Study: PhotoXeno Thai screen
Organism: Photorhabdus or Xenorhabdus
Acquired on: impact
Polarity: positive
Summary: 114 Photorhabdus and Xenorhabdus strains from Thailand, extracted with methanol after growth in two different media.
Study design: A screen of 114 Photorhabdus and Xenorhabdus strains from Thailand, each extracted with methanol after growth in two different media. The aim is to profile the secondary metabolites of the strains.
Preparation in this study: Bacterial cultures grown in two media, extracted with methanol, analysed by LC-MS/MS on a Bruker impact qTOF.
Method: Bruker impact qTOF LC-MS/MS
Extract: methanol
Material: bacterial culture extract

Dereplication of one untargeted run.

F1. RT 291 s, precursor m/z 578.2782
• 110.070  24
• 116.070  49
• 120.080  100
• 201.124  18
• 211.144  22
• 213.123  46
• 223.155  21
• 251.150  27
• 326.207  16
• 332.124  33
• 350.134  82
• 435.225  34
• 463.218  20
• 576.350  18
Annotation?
Ion C27H40N5O9+, likely [M+H]+ of C27H39N5O9; structure open. Class: Polypeptides. (p = 0.99).
Peaks:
110.070: C5H8N3+
116.070: C5H10NO2+
120.080: C8H10N+
201.124: C9H17N2O3+
213.123: C10H17N2O3+
332.124: C16H18N3O5+
350.134: C16H20N3O6+
463.218: C22H31N4O7+

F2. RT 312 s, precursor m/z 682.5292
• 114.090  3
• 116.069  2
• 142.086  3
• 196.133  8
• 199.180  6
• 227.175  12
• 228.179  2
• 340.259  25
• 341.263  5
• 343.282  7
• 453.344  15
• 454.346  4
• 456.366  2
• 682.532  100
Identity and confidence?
Ion C34H68N9O5+, likely [M+H]+ of C34H67N9O5; structure open. Class: Carboxylic acids and derivatives. (p = 0.96).
Peaks:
114.090: C6H12NO+
116.069: C5H10NO2+
142.086: C7H12NO2+
196.133: C11H18NO2+
199.180: C11H23N2O+
227.175: C12H23N2O2+
682.532: C34H68N9O5+ (precursor)

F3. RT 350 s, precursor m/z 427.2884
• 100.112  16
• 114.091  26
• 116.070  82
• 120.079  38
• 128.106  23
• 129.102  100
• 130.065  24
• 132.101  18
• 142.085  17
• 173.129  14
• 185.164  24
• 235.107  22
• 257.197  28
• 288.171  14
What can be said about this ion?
The ion is C21H39N4O5+. Another ion of the same compound would help confirm this. (p = 0.92).
Peaks:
100.112: C6H14N+
114.091: C6H12NO+
116.070: C5H10NO2+
120.079: C8H10N+
128.106: C7H14NO+
130.065: C9H8N+
132.101: C6H14NO2+
142.085: C7H12NO2+
173.129: C8H17N2O2+
185.164: C10H21N2O+
257.197: C12H25N4O2+

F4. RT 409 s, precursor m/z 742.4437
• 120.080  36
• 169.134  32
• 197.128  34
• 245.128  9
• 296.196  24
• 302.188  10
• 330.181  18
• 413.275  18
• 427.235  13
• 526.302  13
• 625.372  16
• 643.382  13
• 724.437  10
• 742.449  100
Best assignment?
Ion C38H60N7O8+, likely [M+H]+ of C38H59N7O8; structure open. Class: Peptidomimetics. (p = 0.98).
Peaks:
120.080: C8H10N+
169.134: C9H17N2O+
197.128: C10H17N2O2+
245.128: C14H17N2O2+
526.302: C28H40N5O5+
643.382: C33H51N6O7+ loss of C5H9NO
724.437: C38H58N7O7+ loss of H2O
742.449: C38H60N7O8+ (precursor)
Chance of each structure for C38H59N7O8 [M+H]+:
CC(C)C(N)C(=O)NC1C(=O)NC(Cc2ccccc2)C(=O)N2CCCC2C(=O)NC(C(C)C)C(=O)NC(C(C)C)C(=O)NC(C(C)C)C(=O)OC1C (in silico), p=14%
something else, p=86%

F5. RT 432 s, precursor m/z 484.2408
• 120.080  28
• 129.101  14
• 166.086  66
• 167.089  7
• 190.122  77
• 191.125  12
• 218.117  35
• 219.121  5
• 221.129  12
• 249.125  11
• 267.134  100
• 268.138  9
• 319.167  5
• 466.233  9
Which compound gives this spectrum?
Ion C26H34N3O6+, likely [M+H]+ of C26H33N3O6; structure open. (p = 0.95).
Peaks:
120.080: C8H10N+
166.086: C9H12NO2+
190.122: C12H16NO+
218.117: C13H16NO2+
466.233: C26H32N3O5+ loss of H2O

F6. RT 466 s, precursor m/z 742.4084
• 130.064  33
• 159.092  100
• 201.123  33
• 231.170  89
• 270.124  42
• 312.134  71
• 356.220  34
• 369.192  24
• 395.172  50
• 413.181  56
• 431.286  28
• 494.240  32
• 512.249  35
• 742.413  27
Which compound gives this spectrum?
Ion C37H56N7O9+, likely [M+H]+ of C37H55N7O9; structure open. (p = 0.93).
Peaks:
130.064: C9H8N+
159.092: C10H11N2+
201.123: C9H17N2O3+
742.413: C37H56N7O9+ (precursor)

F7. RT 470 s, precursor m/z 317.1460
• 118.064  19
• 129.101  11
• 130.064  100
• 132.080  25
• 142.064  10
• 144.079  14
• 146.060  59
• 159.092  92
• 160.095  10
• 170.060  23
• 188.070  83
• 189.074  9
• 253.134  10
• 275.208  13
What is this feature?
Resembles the [M+H]+ spectrum of C4:0 N-Acyl Tryptophan (CCCC(=O)NC(Cc1c[nH]c2ccccc12)C(=O)O, m/z 275.1390); the precursor differs by +C2H2O. Formula C17H20N2O4, [M+H]+. The formula is firmer than the structure.
Peaks:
118.064: C8H8N+
130.064: C9H8N+
132.080: C9H10N+
142.064: C10H8N+
144.079: C10H10N+
146.060: C9H8NO+
159.092: C10H11N2+
170.060: C11H8NO+
188.070: C11H10NO2+

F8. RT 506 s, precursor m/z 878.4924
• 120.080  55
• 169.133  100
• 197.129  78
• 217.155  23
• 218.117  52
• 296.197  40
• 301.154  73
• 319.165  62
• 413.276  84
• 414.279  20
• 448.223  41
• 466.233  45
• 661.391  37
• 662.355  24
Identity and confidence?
The ion is C46H68N7O10+. (p = 0.90).
Peaks:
120.080: C8H10N+
169.133: C9H17N2O+
197.129: C10H17N2O2+
217.155: C10H21N2O3+
218.117: C13H16NO2+

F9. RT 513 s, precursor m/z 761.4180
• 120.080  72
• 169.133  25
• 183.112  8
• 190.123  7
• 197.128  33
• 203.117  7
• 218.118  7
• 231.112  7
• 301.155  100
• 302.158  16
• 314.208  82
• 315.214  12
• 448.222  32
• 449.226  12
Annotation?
Formula C41H56N6O8, ion [M+H]+. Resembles xentrivalpeptide Q (CC(C)C(NC(=O)Cc1ccccc1)C(=O)NC1C(=O)NC(Cc2ccccc2)C(=O)N2CCCC2C(=O)NC(C(C)C)C(=O)NC(C(C)C)C(=O)OC1C) but not peak for peak; possibly an isomer.
Peaks:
120.080: C8H10N+
169.133: C9H17N2O+
190.123: C12H16NO+
197.128: C10H17N2O2+
218.118: C13H16NO2+
231.112: C13H15N2O2+

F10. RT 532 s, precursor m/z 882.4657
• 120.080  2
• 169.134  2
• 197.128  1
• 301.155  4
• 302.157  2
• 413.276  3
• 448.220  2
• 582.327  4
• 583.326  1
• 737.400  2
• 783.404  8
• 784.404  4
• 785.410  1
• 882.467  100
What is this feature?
[M+Na]+ of C46H65N7O9: xentrivalpeptide A, CC(C)C(NC(=O)Cc1ccccc1)C(=O)NC1C(=O)NC(Cc2ccccc2)C(=O)N2CCCC2C(=O)NC(C(C)C)C(=O)NC(C(C)C)C(=O)NC(C(C)C)C(=O)OC1C, or an isomer much like it. (p = 0.90).
Peaks:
120.080: C8H10N+
169.134: C9H17N2O+
882.467: C46H65N7NaO9+ (precursor)
Chance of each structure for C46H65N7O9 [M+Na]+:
xentrivalpeptide A, CC(C)C(NC(=O)Cc1ccccc1)C(=O)NC1C(=O)NC(Cc2ccccc2)C(=O)N2CCCC2C(=O)NC(C(C)C)C(=O)NC(C(C)C)C(=O)NC(C(C)C)C(=O)OC1C, p=43%
something else, p=57%

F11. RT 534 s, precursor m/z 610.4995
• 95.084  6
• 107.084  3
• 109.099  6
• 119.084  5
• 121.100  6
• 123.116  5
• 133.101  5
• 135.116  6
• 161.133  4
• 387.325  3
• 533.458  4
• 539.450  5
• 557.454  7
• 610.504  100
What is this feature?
The ion is C36H68NO6+. (p = 0.99).
Peaks:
95.084: C7H11+
107.084: C8H11+
109.099: C8H13+
119.084: C9H11+
121.100: C9H13+
123.116: C9H15+
133.101: C10H13+
135.116: C10H15+
161.133: C12H17+
533.458: C34H61O4+ loss of C2H7NO2
557.454: C36H61O4+ loss of 2 H2O + NH3
610.504: C36H68NO6+ (precursor)

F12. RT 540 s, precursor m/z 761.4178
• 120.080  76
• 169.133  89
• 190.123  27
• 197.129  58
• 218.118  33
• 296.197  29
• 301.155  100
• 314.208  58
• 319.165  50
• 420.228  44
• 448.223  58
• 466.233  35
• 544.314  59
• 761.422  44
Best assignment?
Ion C41H57N6O8+, likely [M+H]+ of C41H56N6O8; structure open. Class: Peptidomimetics. (p = 1.00).
Peaks:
120.080: C8H10N+
169.133: C9H17N2O+
190.123: C12H16NO+
197.129: C10H17N2O2+
218.118: C13H16NO2+
761.422: C41H57N6O8+ (precursor)
Chance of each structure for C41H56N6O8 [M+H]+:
xentrivalpeptide Q, CC(C)C(NC(=O)Cc1ccccc1)C(=O)NC1C(=O)NC(Cc2ccccc2)C(=O)N2CCCC2C(=O)NC(C(C)C)C(=O)NC(C(C)C)C(=O)OC1C, p=13%
something else, p=87%
